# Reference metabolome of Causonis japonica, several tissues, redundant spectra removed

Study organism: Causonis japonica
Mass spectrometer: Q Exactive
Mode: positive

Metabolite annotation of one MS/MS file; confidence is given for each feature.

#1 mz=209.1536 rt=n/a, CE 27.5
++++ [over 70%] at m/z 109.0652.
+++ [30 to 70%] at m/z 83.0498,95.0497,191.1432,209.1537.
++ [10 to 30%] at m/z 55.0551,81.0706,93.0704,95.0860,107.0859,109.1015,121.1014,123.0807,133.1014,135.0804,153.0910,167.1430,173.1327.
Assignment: The ion is C13H21O2+. Confidence 1.00.
Peaks: 209.1537 C13H21O2+ precursor | 191.1432 C13H19O+ (loss of H2O) | 173.1327 C13H17+ (loss of 2 H2O) | 167.1430 C11H19O+ (loss of C2H2O) | 153.0910 C9H13O2+ (loss of C4H8) | 135.0804 C9H11O+ (loss of C4H10O) | 133.1014 C10H13+ (loss of C3H8O2) | 123.0807 C8H11O+ (loss of C5H10O) | 121.1014 C9H13+ (loss of C4H8O2) | 109.1015 C8H13+ | 109.0652 C7H9O+ | 107.0859 C8H11+ | 95.0860 C7H11+ | 95.0497 C6H7O+ | 93.0704 C7H9+ | 83.0498 C5H7O+ | 81.0706 C6H9+ | 55.0551 C4H7+

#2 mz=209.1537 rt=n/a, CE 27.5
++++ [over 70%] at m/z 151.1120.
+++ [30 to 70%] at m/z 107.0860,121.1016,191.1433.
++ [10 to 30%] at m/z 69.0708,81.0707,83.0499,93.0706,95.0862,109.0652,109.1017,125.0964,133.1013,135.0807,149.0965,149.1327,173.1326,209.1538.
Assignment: The ion is C13H21O2+. Confidence 1.00.
Peaks: 209.1538 C13H21O2+ precursor | 191.1433 C13H19O+ (loss of H2O) | 173.1326 C13H17+ (loss of 2 H2O) | 151.1120 C10H15O+ (loss of C3H6O) | 149.1327 C11H17+ (loss of C2H4O2) | 149.0965 C10H13O+ (loss of C3H8O) | 135.0807 C9H11O+ (loss of C4H10O) | 133.1013 C10H13+ (loss of C3H8O2) | 125.0964 C8H13O+ (loss of C5H8O) | 121.1016 C9H13+ (loss of C4H8O2) | 109.1017 C8H13+ | 109.0652 C7H9O+ | 107.0860 C8H11+ | 95.0862 C7H11+ | 93.0706 C7H9+ | 83.0499 C5H7O+ | 81.0707 C6H9+ | 69.0708 C5H9+

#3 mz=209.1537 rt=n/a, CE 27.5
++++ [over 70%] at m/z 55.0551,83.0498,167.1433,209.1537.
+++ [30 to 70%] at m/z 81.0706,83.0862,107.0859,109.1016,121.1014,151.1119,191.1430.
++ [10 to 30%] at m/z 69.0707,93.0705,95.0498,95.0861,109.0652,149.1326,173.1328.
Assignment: The ion is C13H21O2+. Confidence 1.00.
Peaks: 209.1537 C13H21O2+ precursor | 191.1430 C13H19O+ (loss of H2O) | 173.1328 C13H17+ (loss of 2 H2O) | 167.1433 C11H19O+ (loss of C2H2O) | 151.1119 C10H15O+ (loss of C3H6O) | 149.1326 C11H17+ (loss of C2H4O2) | 121.1014 C9H13+ (loss of C4H8O2) | 109.1016 C8H13+ | 109.0652 C7H9O+ | 107.0859 C8H11+ | 95.0861 C7H11+ | 95.0498 C6H7O+ | 93.0705 C7H9+ | 83.0862 C6H11+ | 83.0498 C5H7O+ | 81.0706 C6H9+ | 69.0707 C5H9+ | 55.0551 C4H7+

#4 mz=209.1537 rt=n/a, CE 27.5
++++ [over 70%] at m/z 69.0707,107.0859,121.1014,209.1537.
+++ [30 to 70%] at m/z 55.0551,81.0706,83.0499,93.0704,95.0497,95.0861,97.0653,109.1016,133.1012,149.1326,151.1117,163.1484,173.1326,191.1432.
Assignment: The ion is C13H21O2+. Confidence 1.00.
Peaks: 209.1537 C13H21O2+ precursor | 191.1432 C13H19O+ (loss of H2O) | 173.1326 C13H17+ (loss of 2 H2O) | 163.1484 C12H19+ (loss of CH2O2) | 151.1117 C10H15O+ (loss of C3H6O) | 149.1326 C11H17+ (loss of C2H4O2) | 133.1012 C10H13+ (loss of C3H8O2) | 121.1014 C9H13+ (loss of C4H8O2) | 109.1016 C8H13+ | 107.0859 C8H11+ | 97.0653 C6H9O+ | 95.0861 C7H11+ | 95.0497 C6H7O+ | 93.0704 C7H9+ | 83.0499 C5H7O+ | 81.0706 C6H9+ | 69.0707 C5H9+ | 55.0551 C4H7+

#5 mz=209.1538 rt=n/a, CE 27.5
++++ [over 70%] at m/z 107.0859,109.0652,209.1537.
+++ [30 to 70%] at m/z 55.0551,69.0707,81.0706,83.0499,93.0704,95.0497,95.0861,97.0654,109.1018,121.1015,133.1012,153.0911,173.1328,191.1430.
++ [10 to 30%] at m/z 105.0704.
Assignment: The ion is C13H21O2+. Confidence 1.00.
Peaks: 209.1537 C13H21O2+ precursor | 191.1430 C13H19O+ (loss of H2O) | 173.1328 C13H17+ (loss of 2 H2O) | 153.0911 C9H13O2+ (loss of C4H8) | 133.1012 C10H13+ (loss of C3H8O2) | 121.1015 C9H13+ (loss of C4H8O2) | 109.1018 C8H13+ | 109.0652 C7H9O+ | 107.0859 C8H11+ | 105.0704 C8H9+ | 97.0654 C6H9O+ | 95.0861 C7H11+ | 95.0497 C6H7O+ | 93.0704 C7H9+ | 83.0499 C5H7O+ | 81.0706 C6H9+ | 69.0707 C5H9+ | 55.0551 C4H7+

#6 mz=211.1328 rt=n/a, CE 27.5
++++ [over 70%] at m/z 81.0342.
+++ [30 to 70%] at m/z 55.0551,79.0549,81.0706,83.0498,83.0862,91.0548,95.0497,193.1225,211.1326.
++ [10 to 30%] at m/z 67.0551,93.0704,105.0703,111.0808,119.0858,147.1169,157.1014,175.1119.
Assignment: The ion is C12H19O3+. Confidence 1.00.
Possible structures for C12H18O3 [M+H]+ (probability): 2-furan-octanoic acid, O=C(O)CCCCCCCc1ccco1: 47% | something else: 53%
Peaks: 211.1326 C12H19O3+ precursor | 193.1225 C12H17O2+ (loss of H2O) | 175.1119 C12H15O+ (loss of 2 H2O) | 157.1014 C12H13+ (loss of 3 H2O) | 147.1169 C11H15+ (loss of CH2O2 + H2O) | 119.0858 C9H11+ (loss of C3H8O3) | 111.0808 C7H11O+ | 105.0703 C8H9+ | 95.0497 C6H7O+ | 93.0704 C7H9+ | 91.0548 C7H7+ | 83.0862 C6H11+ | 83.0498 C5H7O+ | 81.0706 C6H9+ | 81.0342 C5H5O+ | 79.0549 C6H7+ | 67.0551 C5H7+ | 55.0551 C4H7+

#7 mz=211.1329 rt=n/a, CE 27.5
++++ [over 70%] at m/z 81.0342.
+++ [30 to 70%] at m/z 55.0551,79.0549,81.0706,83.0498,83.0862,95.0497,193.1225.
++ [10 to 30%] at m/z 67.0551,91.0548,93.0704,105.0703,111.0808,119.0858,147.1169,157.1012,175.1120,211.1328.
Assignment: The ion is C12H19O3+. Confidence 1.00.
Possible structures for C12H18O3 [M+H]+ (probability): 2-furan-octanoic acid, O=C(O)CCCCCCCc1ccco1: 47% | something else: 53%
Peaks: 211.1328 C12H19O3+ precursor | 193.1225 C12H17O2+ (loss of H2O) | 175.1120 C12H15O+ (loss of 2 H2O) | 157.1012 C12H13+ (loss of 3 H2O) | 147.1169 C11H15+ (loss of CH2O2 + H2O) | 119.0858 C9H11+ (loss of C3H8O3) | 111.0808 C7H11O+ | 105.0703 C8H9+ | 95.0497 C6H7O+ | 93.0704 C7H9+ | 91.0548 C7H7+ | 83.0862 C6H11+ | 83.0498 C5H7O+ | 81.0706 C6H9+ | 81.0342 C5H5O+ | 79.0549 C6H7+ | 67.0551 C5H7+ | 55.0551 C4H7+

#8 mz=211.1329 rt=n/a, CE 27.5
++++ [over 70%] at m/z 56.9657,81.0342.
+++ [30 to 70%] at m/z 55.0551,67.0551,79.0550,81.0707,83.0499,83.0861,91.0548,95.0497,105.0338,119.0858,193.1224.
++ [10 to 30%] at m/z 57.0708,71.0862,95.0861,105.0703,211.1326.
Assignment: The ion is C12H19O3+. Confidence 1.00.
Possible structures for C12H18O3 [M+H]+ (probability): 2-furan-octanoic acid, O=C(O)CCCCCCCc1ccco1: 47% | something else: 53%
Peaks: 211.1326 C12H19O3+ precursor | 193.1224 C12H17O2+ (loss of H2O) | 119.0858 C9H11+ (loss of C3H8O3) | 105.0703 C8H9+ | 105.0338 C7H5O+ | 95.0861 C7H11+ | 95.0497 C6H7O+ | 91.0548 C7H7+ | 83.0861 C6H11+ | 83.0499 C5H7O+ | 81.0707 C6H9+ | 81.0342 C5H5O+ | 79.0550 C6H7+ | 71.0862 C5H11+ | 67.0551 C5H7+ | 57.0708 C4H9+ | 55.0551 C4H7+

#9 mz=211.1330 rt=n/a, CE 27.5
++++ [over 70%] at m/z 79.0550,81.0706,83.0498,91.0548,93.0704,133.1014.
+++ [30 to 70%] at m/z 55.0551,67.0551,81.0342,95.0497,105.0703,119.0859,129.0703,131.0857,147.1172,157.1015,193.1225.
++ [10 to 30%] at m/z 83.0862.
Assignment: The ion is C12H19O3+. Confidence 1.00.
Peaks: 193.1225 C12H17O2+ (loss of H2O) | 157.1015 C12H13+ (loss of 3 H2O) | 147.1172 C11H15+ (loss of CH2O2 + H2O) | 133.1014 C10H13+ (loss of C2H6O3) | 131.0857 C10H11+ (loss of C2H8O3) | 129.0703 C10H9+ (loss of C2H10O3) | 119.0859 C9H11+ (loss of C3H8O3) | 105.0703 C8H9+ | 95.0497 C6H7O+ | 93.0704 C7H9+ | 91.0548 C7H7+ | 83.0862 C6H11+ | 83.0498 C5H7O+ | 81.0706 C6H9+ | 81.0342 C5H5O+ | 79.0550 C6H7+ | 67.0551 C5H7+ | 55.0551 C4H7+

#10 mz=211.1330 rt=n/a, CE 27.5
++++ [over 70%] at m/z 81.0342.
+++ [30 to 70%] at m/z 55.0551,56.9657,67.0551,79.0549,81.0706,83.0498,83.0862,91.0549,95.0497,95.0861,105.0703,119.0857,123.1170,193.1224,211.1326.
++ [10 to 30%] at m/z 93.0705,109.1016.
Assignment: The ion is C12H19O3+. Confidence 1.00.
Possible structures for C12H18O3 [M+H]+ (probability): 2-furan-octanoic acid, O=C(O)CCCCCCCc1ccco1: 47% | something else: 53%
Peaks: 211.1326 C12H19O3+ precursor | 193.1224 C12H17O2+ (loss of H2O) | 123.1170 C9H15+ (loss of C3H4O3) | 119.0857 C9H11+ (loss of C3H8O3) | 109.1016 C8H13+ | 105.0703 C8H9+ | 95.0861 C7H11+ | 95.0497 C6H7O+ | 93.0705 C7H9+ | 91.0549 C7H7+ | 83.0862 C6H11+ | 83.0498 C5H7O+ | 81.0706 C6H9+ | 81.0342 C5H5O+ | 79.0549 C6H7+ | 67.0551 C5H7+ | 55.0551 C4H7+

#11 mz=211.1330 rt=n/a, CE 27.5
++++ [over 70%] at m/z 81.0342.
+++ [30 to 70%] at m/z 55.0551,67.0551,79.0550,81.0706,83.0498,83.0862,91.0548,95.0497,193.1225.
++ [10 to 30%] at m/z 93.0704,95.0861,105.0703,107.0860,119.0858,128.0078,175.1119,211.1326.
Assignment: The ion is C12H19O3+. Confidence 1.00.
Possible structures for C12H18O3 [M+H]+ (probability): 2-furan-octanoic acid, O=C(O)CCCCCCCc1ccco1: 47% | something else: 53%
Peaks: 211.1326 C12H19O3+ precursor | 193.1225 C12H17O2+ (loss of H2O) | 175.1119 C12H15O+ (loss of 2 H2O) | 119.0858 C9H11+ (loss of C3H8O3) | 107.0860 C8H11+ | 105.0703 C8H9+ | 95.0861 C7H11+ | 95.0497 C6H7O+ | 93.0704 C7H9+ | 91.0548 C7H7+ | 83.0862 C6H11+ | 83.0498 C5H7O+ | 81.0706 C6H9+ | 81.0342 C5H5O+ | 79.0550 C6H7+ | 67.0551 C5H7+ | 55.0551 C4H7+

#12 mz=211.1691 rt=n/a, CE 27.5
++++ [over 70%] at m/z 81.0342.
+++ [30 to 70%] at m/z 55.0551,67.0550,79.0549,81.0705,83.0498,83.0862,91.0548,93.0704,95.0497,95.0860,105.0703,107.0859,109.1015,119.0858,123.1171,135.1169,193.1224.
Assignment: Ion C13H23O2+, likely [M+H]+ of C13H22O2; structure open. Confidence 0.79.
Peaks: 135.1169 C10H15+ (loss of C3H8O2) | 123.1171 C9H15+ (loss of C4H8O2) | 109.1015 C8H13+ | 107.0859 C8H11+ | 105.0703 C8H9+ | 95.0860 C7H11+ | 95.0497 C6H7O+ | 93.0704 C7H9+ | 91.0548 C7H7+ | 83.0862 C6H11+ | 83.0498 C5H7O+ | 81.0705 C6H9+ | 81.0342 C5H5O+ | 79.0549 C6H7+ | 67.0550 C5H7+ | 55.0551 C4H7+

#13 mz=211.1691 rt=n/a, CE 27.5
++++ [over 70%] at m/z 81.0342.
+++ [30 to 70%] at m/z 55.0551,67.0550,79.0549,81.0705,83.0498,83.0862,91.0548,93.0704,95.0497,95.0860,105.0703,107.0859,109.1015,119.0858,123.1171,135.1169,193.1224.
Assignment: Ion C13H23O2+, likely [M+H]+ of C13H22O2; structure open. Confidence 0.79.
Peaks: 135.1169 C10H15+ (loss of C3H8O2) | 123.1171 C9H15+ (loss of C4H8O2) | 109.1015 C8H13+ | 107.0859 C8H11+ | 105.0703 C8H9+ | 95.0860 C7H11+ | 95.0497 C6H7O+ | 93.0704 C7H9+ | 91.0548 C7H7+ | 83.0862 C6H11+ | 83.0498 C5H7O+ | 81.0705 C6H9+ | 81.0342 C5H5O+ | 79.0549 C6H7+ | 67.0550 C5H7+ | 55.0551 C4H7+

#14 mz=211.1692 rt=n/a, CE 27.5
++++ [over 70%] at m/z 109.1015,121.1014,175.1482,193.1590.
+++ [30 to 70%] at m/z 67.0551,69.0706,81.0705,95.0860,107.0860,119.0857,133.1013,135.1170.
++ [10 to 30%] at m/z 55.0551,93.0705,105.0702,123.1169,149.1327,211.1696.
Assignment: Ion C13H23O2+, likely [M+H]+ of C13H22O2; structure open. Confidence 0.81.
Peaks: 211.1696 C13H23O2+ precursor | 193.1590 C13H21O+ (loss of H2O) | 175.1482 C13H19+ (loss of 2 H2O) | 149.1327 C11H17+ (loss of C2H6O2) | 135.1170 C10H15+ (loss of C3H8O2) | 133.1013 C10H13+ (loss of C3H10O2) | 123.1169 C9H15+ (loss of C4H8O2) | 121.1014 C9H13+ (loss of C4H10O2) | 109.1015 C8H13+ | 107.0860 C8H11+ | 105.0702 C8H9+ | 95.0860 C7H11+ | 93.0705 C7H9+ | 81.0705 C6H9+ | 69.0706 C5H9+ | 67.0551 C5H7+ | 55.0551 C4H7+

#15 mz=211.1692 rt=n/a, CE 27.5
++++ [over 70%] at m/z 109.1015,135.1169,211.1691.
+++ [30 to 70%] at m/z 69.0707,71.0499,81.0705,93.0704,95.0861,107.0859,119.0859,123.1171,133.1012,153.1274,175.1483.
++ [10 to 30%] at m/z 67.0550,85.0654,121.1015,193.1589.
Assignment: Ion C13H23O2+, likely [M+H]+ of C13H22O2; structure open. Confidence 0.80.
Peaks: 211.1691 C13H23O2+ precursor | 193.1589 C13H21O+ (loss of H2O) | 175.1483 C13H19+ (loss of 2 H2O) | 153.1274 C10H17O+ (loss of C3H6O) | 135.1169 C10H15+ (loss of C3H8O2) | 133.1012 C10H13+ (loss of C3H10O2) | 123.1171 C9H15+ (loss of C4H8O2) | 121.1015 C9H13+ (loss of C4H10O2) | 109.1015 C8H13+ | 107.0859 C8H11+ | 95.0861 C7H11+ | 93.0704 C7H9+ | 85.0654 C5H9O+ | 81.0705 C6H9+ | 71.0499 C4H7O+ | 69.0707 C5H9+ | 67.0550 C5H7+

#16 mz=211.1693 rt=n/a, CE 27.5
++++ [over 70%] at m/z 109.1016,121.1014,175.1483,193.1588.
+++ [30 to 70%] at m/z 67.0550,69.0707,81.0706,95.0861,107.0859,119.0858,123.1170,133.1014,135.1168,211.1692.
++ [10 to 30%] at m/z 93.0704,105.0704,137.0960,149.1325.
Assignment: Ion C13H23O2+, likely [M+H]+ of C13H22O2; structure open. Confidence 0.81.
Peaks: 211.1692 C13H23O2+ precursor | 193.1588 C13H21O+ (loss of H2O) | 175.1483 C13H19+ (loss of 2 H2O) | 149.1325 C11H17+ (loss of C2H6O2) | 137.0960 C9H13O+ (loss of C4H10O) | 135.1168 C10H15+ (loss of C3H8O2) | 133.1014 C10H13+ (loss of C3H10O2) | 123.1170 C9H15+ (loss of C4H8O2) | 121.1014 C9H13+ (loss of C4H10O2) | 109.1016 C8H13+ | 107.0859 C8H11+ | 105.0704 C8H9+ | 95.0861 C7H11+ | 93.0704 C7H9+ | 81.0706 C6H9+ | 69.0707 C5H9+ | 67.0550 C5H7+

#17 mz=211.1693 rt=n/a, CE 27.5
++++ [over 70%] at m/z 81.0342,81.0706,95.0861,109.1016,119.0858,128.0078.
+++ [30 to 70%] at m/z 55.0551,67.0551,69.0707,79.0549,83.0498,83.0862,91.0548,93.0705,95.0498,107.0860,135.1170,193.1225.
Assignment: The ion is C13H23O2+. Confidence 1.00.
Peaks: 135.1170 C10H15+ (loss of C3H8O2) | 109.1016 C8H13+ | 107.0860 C8H11+ | 95.0861 C7H11+ | 95.0498 C6H7O+ | 93.0705 C7H9+ | 91.0548 C7H7+ | 83.0862 C6H11+ | 83.0498 C5H7O+ | 81.0706 C6H9+ | 81.0342 C5H5O+ | 79.0549 C6H7+ | 69.0707 C5H9+ | 67.0551 C5H7+ | 55.0551 C4H7+

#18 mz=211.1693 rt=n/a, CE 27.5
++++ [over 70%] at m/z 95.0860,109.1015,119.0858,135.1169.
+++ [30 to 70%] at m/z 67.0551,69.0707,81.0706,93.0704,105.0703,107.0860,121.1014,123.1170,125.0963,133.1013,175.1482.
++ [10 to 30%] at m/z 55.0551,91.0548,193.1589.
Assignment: Ion C13H23O2+, likely [M+H]+ of C13H22O2; structure open. Confidence 0.80.
Peaks: 193.1589 C13H21O+ (loss of H2O) | 175.1482 C13H19+ (loss of 2 H2O) | 135.1169 C10H15+ (loss of C3H8O2) | 133.1013 C10H13+ (loss of C3H10O2) | 125.0963 C8H13O+ (loss of C5H10O) | 123.1170 C9H15+ (loss of C4H8O2) | 121.1014 C9H13+ (loss of C4H10O2) | 109.1015 C8H13+ | 107.0860 C8H11+ | 105.0703 C8H9+ | 95.0860 C7H11+ | 93.0704 C7H9+ | 91.0548 C7H7+ | 81.0706 C6H9+ | 69.0707 C5H9+ | 67.0551 C5H7+ | 55.0551 C4H7+

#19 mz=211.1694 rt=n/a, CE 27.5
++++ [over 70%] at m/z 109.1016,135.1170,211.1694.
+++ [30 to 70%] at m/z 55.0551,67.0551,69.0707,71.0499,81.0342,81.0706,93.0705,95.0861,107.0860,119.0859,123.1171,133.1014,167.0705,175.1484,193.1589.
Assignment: The ion is C13H23O2+. Confidence 1.00.
Peaks: 211.1694 C13H23O2+ precursor | 193.1589 C13H21O+ (loss of H2O) | 175.1484 C13H19+ (loss of 2 H2O) | 135.1170 C10H15+ (loss of C3H8O2) | 133.1014 C10H13+ (loss of C3H10O2) | 123.1171 C9H15+ (loss of C4H8O2) | 109.1016 C8H13+ | 107.0860 C8H11+ | 95.0861 C7H11+ | 93.0705 C7H9+ | 81.0706 C6H9+ | 81.0342 C5H5O+ | 71.0499 C4H7O+ | 69.0707 C5H9+ | 67.0551 C5H7+ | 55.0551 C4H7+

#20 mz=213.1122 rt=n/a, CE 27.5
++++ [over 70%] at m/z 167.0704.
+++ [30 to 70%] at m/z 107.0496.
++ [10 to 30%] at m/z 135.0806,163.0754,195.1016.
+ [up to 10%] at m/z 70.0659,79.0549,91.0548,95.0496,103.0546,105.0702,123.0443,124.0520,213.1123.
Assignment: The ion is C11H17O4+. Class: Phenols. Confidence 1.00.
Peaks: 213.1123 C11H17O4+ precursor | 195.1016 C11H15O3+ (loss of H2O) | 167.0704 C9H11O3+ (loss of C2H6O) | 163.0754 C10H11O2+ (loss of CH6O2) | 135.0806 C9H11O+ (loss of C2H6O3) | 123.0443 C7H7O2+ (loss of C4H10O2) | 107.0496 C7H7O+ | 105.0702 C8H9+ | 103.0546 C8H7+ | 91.0548 C7H7+ | 79.0549 C6H7+

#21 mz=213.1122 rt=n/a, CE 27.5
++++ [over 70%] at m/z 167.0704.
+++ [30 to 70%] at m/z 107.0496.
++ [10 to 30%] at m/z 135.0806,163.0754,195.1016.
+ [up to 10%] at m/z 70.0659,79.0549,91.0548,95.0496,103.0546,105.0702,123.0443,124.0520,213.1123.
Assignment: The ion is C11H17O4+. Confidence 1.00.
Peaks: 213.1123 C11H17O4+ precursor | 195.1016 C11H15O3+ (loss of H2O) | 167.0704 C9H11O3+ (loss of C2H6O) | 163.0754 C10H11O2+ (loss of CH6O2) | 135.0806 C9H11O+ (loss of C2H6O3) | 123.0443 C7H7O2+ (loss of C4H10O2) | 107.0496 C7H7O+ | 105.0702 C8H9+ | 103.0546 C8H7+ | 91.0548 C7H7+ | 79.0549 C6H7+

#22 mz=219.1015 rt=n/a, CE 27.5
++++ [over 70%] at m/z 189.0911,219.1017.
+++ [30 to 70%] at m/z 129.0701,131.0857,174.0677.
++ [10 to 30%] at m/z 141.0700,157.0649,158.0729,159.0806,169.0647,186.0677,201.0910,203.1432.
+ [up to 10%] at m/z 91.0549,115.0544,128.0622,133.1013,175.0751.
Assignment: The ion is C13H15O3+. Confidence 1.00.
Peaks: 219.1017 C13H15O3+ precursor | 201.0910 C13H13O2+ (loss of H2O) | 189.0911 C12H13O2+ (loss of CH2O) | 186.0677 C12H10O2+• | 175.0751 C11H11O2+ (loss of C2H4O) | 174.0677 C11H10O2+• | 169.0647 C12H9O+ (loss of CH6O2) | 159.0806 C11H11O+ (loss of C2H4O2) | 158.0729 C11H10O+• | 157.0649 C11H9O+ (loss of C2H6O2) | 141.0700 C11H9+ (loss of C2H6O3) | 133.1013 C10H13+ (loss of C3H2O3) | 131.0857 C10H11+ (loss of C3H4O3) | 129.0701 C10H9+ (loss of C3H6O3) | 115.0544 C9H7+ | 91.0549 C7H7+

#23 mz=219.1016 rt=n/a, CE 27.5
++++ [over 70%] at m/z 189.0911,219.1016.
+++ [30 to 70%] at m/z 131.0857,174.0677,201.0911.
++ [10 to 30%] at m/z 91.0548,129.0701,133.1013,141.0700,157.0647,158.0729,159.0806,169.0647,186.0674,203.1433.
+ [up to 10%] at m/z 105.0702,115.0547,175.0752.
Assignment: The ion is C13H15O3+. Confidence 1.00.
Peaks: 219.1016 C13H15O3+ precursor | 201.0911 C13H13O2+ (loss of H2O) | 189.0911 C12H13O2+ (loss of CH2O) | 186.0674 C12H10O2+• | 175.0752 C11H11O2+ (loss of C2H4O) | 174.0677 C11H10O2+• | 169.0647 C12H9O+ (loss of CH6O2) | 159.0806 C11H11O+ (loss of C2H4O2) | 158.0729 C11H10O+• | 157.0647 C11H9O+ (loss of C2H6O2) | 141.0700 C11H9+ (loss of C2H6O3) | 133.1013 C10H13+ (loss of C3H2O3) | 131.0857 C10H11+ (loss of C3H4O3) | 129.0701 C10H9+ (loss of C3H6O3) | 115.0547 C9H7+ | 105.0702 C8H9+ | 91.0548 C7H7+

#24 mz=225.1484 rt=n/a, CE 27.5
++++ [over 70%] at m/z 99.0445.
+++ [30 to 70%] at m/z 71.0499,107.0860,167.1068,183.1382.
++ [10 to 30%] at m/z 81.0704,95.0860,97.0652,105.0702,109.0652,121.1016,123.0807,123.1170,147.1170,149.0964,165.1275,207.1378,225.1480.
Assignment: The ion is C13H21O3+. Confidence 1.00.
Peaks: 225.1480 C13H21O3+ precursor | 207.1378 C13H19O2+ (loss of H2O) | 183.1382 C11H19O2+ (loss of C2H2O) | 167.1068 C10H15O2+ (loss of C3H6O) | 165.1275 C11H17O+ (loss of C2H4O2) | 149.0964 C10H13O+ (loss of C3H8O2) | 147.1170 C11H15+ (loss of C2H6O3) | 123.1170 C9H15+ | 123.0807 C8H11O+ | 121.1016 C9H13+ | 109.0652 C7H9O+ | 107.0860 C8H11+ | 105.0702 C8H9+ | 99.0445 C5H7O2+ | 97.0652 C6H9O+ | 95.0860 C7H11+ | 81.0704 C6H9+ | 71.0499 C4H7O+

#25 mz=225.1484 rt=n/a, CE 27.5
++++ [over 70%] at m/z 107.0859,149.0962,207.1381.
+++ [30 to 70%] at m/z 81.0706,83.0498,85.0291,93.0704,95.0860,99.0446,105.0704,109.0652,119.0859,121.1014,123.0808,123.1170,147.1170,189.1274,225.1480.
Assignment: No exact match. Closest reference: FA 18:2;O3 ([M+H-2H2O]+ 293.2111), shifted by -68.0626 (-C5H8). That gives C13H21O3+. The scaffold is a hypothesis.
Peaks: 225.1480 C13H21O3+ precursor | 207.1381 C13H19O2+ (loss of H2O) | 189.1274 C13H17O+ (loss of 2 H2O) | 149.0962 C10H13O+ (loss of C3H8O2) | 147.1170 C11H15+ (loss of C2H6O3) | 123.1170 C9H15+ | 123.0808 C8H11O+ | 121.1014 C9H13+ | 119.0859 C9H11+ | 109.0652 C7H9O+ | 107.0859 C8H11+ | 105.0704 C8H9+ | 95.0860 C7H11+ | 93.0704 C7H9+ | 83.0498 C5H7O+ | 81.0706 C6H9+

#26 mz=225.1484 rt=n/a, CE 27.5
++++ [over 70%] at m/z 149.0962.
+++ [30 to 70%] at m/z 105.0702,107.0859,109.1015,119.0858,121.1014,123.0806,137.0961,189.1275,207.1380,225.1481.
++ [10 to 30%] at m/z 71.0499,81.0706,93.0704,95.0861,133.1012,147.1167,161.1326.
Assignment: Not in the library, but it fragments like Walleminone (C=C1CC(O)C(O)C(C)C(=O)CC2C1CC2(C)C) offset by -28.0313 = -C2H4. That gives C13H20O3 ([M+H]+). The scaffold is a hypothesis.
Peaks: 225.1481 C13H21O3+ precursor | 207.1380 C13H19O2+ (loss of H2O) | 189.1275 C13H17O+ (loss of 2 H2O) | 161.1326 C12H17+ (loss of CH2O2 + H2O) | 149.0962 C10H13O+ (loss of C3H8O2) | 147.1167 C11H15+ (loss of C2H6O3) | 137.0961 C9H13O+ (loss of C4H8O2) | 133.1012 C10H13+ (loss of C3H8O3) | 123.0806 C8H11O+ | 121.1014 C9H13+ | 119.0858 C9H11+ | 109.1015 C8H13+ | 107.0859 C8H11+ | 105.0702 C8H9+ | 95.0861 C7H11+ | 93.0704 C7H9+ | 81.0706 C6H9+

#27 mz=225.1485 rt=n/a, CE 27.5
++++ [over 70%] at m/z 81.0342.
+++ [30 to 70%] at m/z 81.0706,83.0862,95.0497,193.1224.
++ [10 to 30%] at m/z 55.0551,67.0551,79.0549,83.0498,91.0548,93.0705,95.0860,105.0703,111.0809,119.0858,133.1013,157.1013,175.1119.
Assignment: Ion C13H21O3+, likely [M+H]+ of C13H20O3; structure open. Confidence 0.96.
Possible structures for C13H20O3 [M+H]+ (probability): methyl 8-(furan-2-yl)octanoate, COC(=O)CCCCCCCc1ccco1: 46% | 1-(furan-2-yl)-6-methoxy-6-methylheptan-3-one, COC(C)(C)CCC(=O)CCc1ccco1: 4% | something else: 50%
Peaks: 193.1224 C12H17O2+ (loss of CH4O) | 175.1119 C12H15O+ (loss of CH6O2) | 157.1013 C12H13+ (loss of CH8O3) | 133.1013 C10H13+ (loss of C3H8O3) | 119.0858 C9H11+ | 111.0809 C7H11O+ | 105.0703 C8H9+ | 95.0860 C7H11+ | 95.0497 C6H7O+ | 93.0705 C7H9+ | 91.0548 C7H7+ | 83.0862 C6H11+ | 83.0498 C5H7O+ | 81.0706 C6H9+ | 81.0342 C5H5O+ | 79.0549 C6H7+ | 67.0551 C5H7+ | 55.0551 C4H7+

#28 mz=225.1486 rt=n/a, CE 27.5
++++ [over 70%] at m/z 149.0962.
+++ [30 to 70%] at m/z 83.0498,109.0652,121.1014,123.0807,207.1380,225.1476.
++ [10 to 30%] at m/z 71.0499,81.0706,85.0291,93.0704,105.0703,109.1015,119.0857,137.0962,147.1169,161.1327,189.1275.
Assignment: Ion C13H21O3+, likely [M+H]+ of C13H20O3; structure open. Confidence 0.82.
Peaks: 225.1476 C13H21O3+ precursor | 207.1380 C13H19O2+ (loss of H2O) | 189.1275 C13H17O+ (loss of 2 H2O) | 161.1327 C12H17+ (loss of CH2O2 + H2O) | 149.0962 C10H13O+ (loss of C3H8O2) | 147.1169 C11H15+ (loss of C2H6O3) | 137.0962 C9H13O+ (loss of C4H8O2) | 123.0807 C8H11O+ | 121.1014 C9H13+ | 119.0857 C9H11+ | 109.1015 C8H13+ | 109.0652 C7H9O+ | 105.0703 C8H9+ | 93.0704 C7H9+ | 85.0291 C4H5O2+ | 83.0498 C5H7O+ | 81.0706 C6H9+ | 71.0499 C4H7O+

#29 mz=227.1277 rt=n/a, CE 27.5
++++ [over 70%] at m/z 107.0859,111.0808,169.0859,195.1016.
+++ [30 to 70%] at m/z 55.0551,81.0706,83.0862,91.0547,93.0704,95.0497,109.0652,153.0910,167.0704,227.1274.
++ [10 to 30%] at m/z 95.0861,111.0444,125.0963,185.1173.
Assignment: Ion C12H19O4+, likely [M+H]+ of C12H18O4; structure open. Confidence 0.90.
Peaks: 227.1274 C12H19O4+ precursor | 195.1016 C11H15O3+ (loss of CH4O) | 185.1173 C10H17O3+ (loss of C2H2O) | 169.0859 C9H13O3+ (loss of C3H6O) | 167.0704 C9H11O3+ (loss of C3H8O) | 153.0910 C9H13O2+ (loss of C3H6O2) | 125.0963 C8H13O+ | 111.0808 C7H11O+ | 111.0444 C6H7O2+ | 109.0652 C7H9O+ | 107.0859 C8H11+ | 95.0861 C7H11+ | 95.0497 C6H7O+ | 93.0704 C7H9+ | 91.0547 C7H7+ | 83.0862 C6H11+ | 81.0706 C6H9+ | 55.0551 C4H7+
